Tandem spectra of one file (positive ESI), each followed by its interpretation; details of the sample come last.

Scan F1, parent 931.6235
| 158.0809 | 0.03 |
| 199.1477 | 0.03 |
| 209.1323 | 0.04 | "C16H17+"
| 213.1642 | 0.04 |
| 227.1430 | 0.05 | "C16H19O+"
| 227.1787 | 0.03 |
| 319.2418 | 0.09 | "C24H31+"
| 337.2527 | 0.27 | "C24H33O+"
| 338.2553 | 0.07 |
| 412.2850 | 0.89 |
| 413.2879 | 0.25 |
| 414.2904 | 0.04 |
| 430.2948 | 0.47 | "C26H40NO4+"
| 431.2987 | 0.13 |
| 448.3052 | 0.25 | "C26H42NO5+"
| 449.3090 | 0.06 |
| 466.3162 | 1.00 | "C26H44NO6+"
| 467.3192 | 0.29 |
| 468.3220 | 0.05 |
| 931.6263 | 0.52 | "C52H87N2O12+ (precursor)"
What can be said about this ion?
The ion is C52H87N2O12+. Class: Steroids and steroid derivatives. (p = 1.00). RT 4.4 min.

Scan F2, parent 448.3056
| 85.0640 | 0.09 | "C5H9O+"
| 135.1170 | 0.11 | "C10H15+"
| 143.0802 | 0.08 |
| 145.1005 | 0.09 | "C11H13+"
| 158.0791 | 0.14 |
| 159.1145 | 0.11 |
| 173.1313 | 0.08 | "C13H17+"
| 177.1270 | 0.07 | "C12H17O+"
| 185.1337 | 0.07 |
| 199.1484 | 0.10 | "C15H19+"
| 201.1645 | 0.08 |
| 213.1600 | 0.09 |
| 215.1794 | 0.08 | "C16H23+"
| 227.1443 | 0.13 |
| 227.1814 | 0.08 |
| 319.2413 | 0.18 | "C24H31+ loss of C2H11NO5"
| 321.2580 | 0.21 | "C24H33+ loss of C2H9NO5"
| 337.2522 | 0.36 | "C24H33O+ loss of C2H9NO4"
| 338.2545 | 0.08 |
| 339.2687 | 0.19 | "C24H35O+ loss of C2H7NO4"
| 412.2836 | 1.00 | "C26H38NO3+ loss of 2 H2O"
| 413.2890 | 0.24 |
| 414.2997 | 1.00 |
| 415.3039 | 0.20 |
| 430.2958 | 0.45 | "C26H40NO4+ loss of H2O"
| 431.3006 | 0.10 |
| 432.3080 | 0.10 |
| 448.3021 | 0.13 | "C26H42NO5+ (precursor)"
What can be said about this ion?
The ion is C26H42NO5+. Class: Steroids and steroid derivatives. (p = 1.00) May be an in-source fragment of F1. RT 4.4 min.

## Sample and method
Source: Homo sapiens
MS platform: maXis
Study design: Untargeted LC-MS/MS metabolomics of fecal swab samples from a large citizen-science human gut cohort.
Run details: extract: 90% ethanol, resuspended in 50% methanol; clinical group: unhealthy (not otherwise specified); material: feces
Study: AmericanGut3K dataset
